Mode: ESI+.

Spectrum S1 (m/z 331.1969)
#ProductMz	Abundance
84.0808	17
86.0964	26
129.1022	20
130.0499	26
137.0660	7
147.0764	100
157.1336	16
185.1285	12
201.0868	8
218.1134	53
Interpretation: Fragments: 218.1134 C8H16N3O4+, 147.0764 C5H11N2O3+, 130.0499 C5H8NO3+, 129.1022 C6H13N2O+, 86.0964 C5H12N+, 84.0808 C5H10N+. C14H27N4O5+; most likely C14H26N4O5 as [M+H]+. No structure assigned. RT 6.6 min.
Ranked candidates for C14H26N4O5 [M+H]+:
  0.25 Ala-Leu-Gln, CC(C)CC(NC(=O)C(C)N)C(=O)NC(CCC(N)=O)C(=O)O
  0.11 Ala-Ile-Gln, CCC(C)C(NC(=O)C(C)N)C(=O)NC(CCC(N)=O)C(=O)O
  0.64 something else

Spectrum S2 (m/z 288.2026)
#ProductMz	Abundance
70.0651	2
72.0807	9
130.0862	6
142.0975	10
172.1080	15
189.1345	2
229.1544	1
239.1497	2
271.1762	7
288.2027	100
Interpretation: Assigned ions: 271.1762 C12H23N4O3+, 172.1080 C7H14N3O2+, 142.0975 C6H12N3O+, 130.0862 C6H12NO2+, 72.0807 C4H10N+, 70.0651 C4H8N+. C12H26N5O3+; most likely C12H25N5O3 as [M+H]+. No structure assigned. Likely class: Carboxylic acids and derivatives. RT 6.6 min.

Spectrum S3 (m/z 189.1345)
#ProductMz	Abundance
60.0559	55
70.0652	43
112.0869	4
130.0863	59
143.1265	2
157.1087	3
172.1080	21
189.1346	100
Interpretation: C7H16N4O2, seen as [M+H]+. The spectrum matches Arginine methyl ester, COC(=O)C(N)CCCNC(=N)N (MSI level 2). Stereochemistry is not determined. RT 6.6 min.

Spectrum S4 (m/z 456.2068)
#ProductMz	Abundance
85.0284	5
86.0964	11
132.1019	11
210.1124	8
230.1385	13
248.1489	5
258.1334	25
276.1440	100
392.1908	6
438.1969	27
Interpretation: Main product ions: 438.1969 C18H32NO11+, 276.1440 C12H22NO6+, 258.1334 C12H20NO5+, 230.1385 C11H20NO4+. C18H34NO12+; most likely C18H33NO12 as [M+H]+. No structure assigned. RT 6.6 min.
Ranked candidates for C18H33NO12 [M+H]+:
  0.23 CC(C)CC(NCC1(O)OCC(O)C(OC2OC(CO)C(O)C(O)C2O)C1O)C(=O)O
  0.13 CC(C)CC(NCC1(O)OC(CO)C(OC2OC(CO)C(O)C(O)C2O)C1O)C(=O)O
  0.64 something else

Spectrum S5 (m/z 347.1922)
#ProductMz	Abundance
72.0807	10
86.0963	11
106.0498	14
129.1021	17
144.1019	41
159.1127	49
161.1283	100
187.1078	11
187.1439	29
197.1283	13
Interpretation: Fragment formulas: 187.1439 C9H19N2O2+, 161.1283 C7H17N2O2+, 159.1127 C7H15N2O2+, 144.1019 C7H14NO2+, 129.1021 C6H13N2O+, 106.0498 C3H8NO3+. C14H27N4O6+; most likely C14H26N4O6 as [M+H]+. No structure assigned. RT 6.7 min.

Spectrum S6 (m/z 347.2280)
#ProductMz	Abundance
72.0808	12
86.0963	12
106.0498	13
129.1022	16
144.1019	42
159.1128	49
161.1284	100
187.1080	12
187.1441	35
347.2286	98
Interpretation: C15H31N4O5+; most likely C15H30N4O5 as [M+H]+. No structure assigned. RT 6.7 min.

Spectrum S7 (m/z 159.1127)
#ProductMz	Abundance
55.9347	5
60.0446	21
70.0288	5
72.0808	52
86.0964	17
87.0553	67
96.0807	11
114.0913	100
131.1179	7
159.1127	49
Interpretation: Fragment formulas: 114.0913 C6H12NO+, 87.0553 C3H7N2O+. Ion formula C7H15N2O2+; adduct and structure open. Possibly an in-source product of S5. RT 6.7 min.

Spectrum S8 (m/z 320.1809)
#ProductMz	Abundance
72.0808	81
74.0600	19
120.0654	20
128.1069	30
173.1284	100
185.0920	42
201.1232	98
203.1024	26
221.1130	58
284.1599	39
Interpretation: Main product ions: 201.1232 C9H17N2O3+, 173.1284 C8H17N2O2+. C13H26N3O6+; most likely C13H25N3O6 as [M+H]+. No structure assigned. RT 6.7 min.
Ranked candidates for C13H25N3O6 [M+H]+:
  0.48 Val-Thr-Thr, CC(C)C(N)C(=O)NC(C(=O)NC(C(=O)O)C(C)O)C(C)O
  0.52 something else

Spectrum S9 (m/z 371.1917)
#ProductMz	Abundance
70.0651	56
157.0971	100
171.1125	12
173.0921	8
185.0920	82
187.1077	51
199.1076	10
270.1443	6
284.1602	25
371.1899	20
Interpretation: Fragment formulas: 284.1602 C13H22N3O4+, 187.1077 C8H15N2O3+, 185.0920 C8H13N2O3+, 171.1125 C8H15N2O2+, 157.0971 C7H13N2O2+, 70.0651 C4H8N+. C16H27N4O6+; most likely C16H26N4O6 as [M+H]+. No structure assigned. RT 6.7 min.
Ranked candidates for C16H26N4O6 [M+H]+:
  0.20 CC(NC(=O)C1CCCN1C(=O)C1CCCN1C(=O)C(N)CO)C(=O)O (in silico)
  0.80 something else

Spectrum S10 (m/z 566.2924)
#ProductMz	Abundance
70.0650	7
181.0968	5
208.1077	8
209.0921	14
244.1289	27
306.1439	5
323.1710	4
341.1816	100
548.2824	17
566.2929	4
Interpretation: Fragments: 548.2824 C25H38N7O7+, 341.1816 C15H25N4O5+, 244.1289 C10H18N3O4+, 209.0921 C10H13N2O3+. C25H40N7O8+; most likely C25H39N7O8 as [M+H]+. No structure assigned. Likely class: Polypeptides. RT 6.8 min.
Ranked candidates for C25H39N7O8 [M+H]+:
  0.18 NC(=O)CCC(N)C(=O)N1CCCC1C(=O)N1CCCC1C(=O)N1CCCC1C(=O)NC(CCC(N)=O)C(=O)O (in silico)
  0.82 something else

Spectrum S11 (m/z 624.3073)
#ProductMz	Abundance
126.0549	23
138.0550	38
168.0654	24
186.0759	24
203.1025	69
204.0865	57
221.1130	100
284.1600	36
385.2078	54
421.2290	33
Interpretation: C25H46N5O13+; most likely C25H45N5O13 as [M+H]+. No structure assigned. RT 6.8 min.

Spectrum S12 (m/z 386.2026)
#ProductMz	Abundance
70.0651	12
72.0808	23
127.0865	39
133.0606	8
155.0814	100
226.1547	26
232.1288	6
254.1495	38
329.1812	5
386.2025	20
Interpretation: Main product ions: 155.0814 C7H11N2O2+, 127.0865 C6H11N2O+. C16H28N5O6+; most likely C16H27N5O6 as [M+H]+. No structure assigned. RT 6.8 min.
Ranked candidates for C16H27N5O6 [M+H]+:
  0.16 CC(C)C(NC(=O)C1CCCN1C(=O)CN)C(=O)NC(CC(N)=O)C(=O)O (in silico)
  0.84 something else

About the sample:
Sample origin: Homo sapiens
Material: vaginal fluid
Method: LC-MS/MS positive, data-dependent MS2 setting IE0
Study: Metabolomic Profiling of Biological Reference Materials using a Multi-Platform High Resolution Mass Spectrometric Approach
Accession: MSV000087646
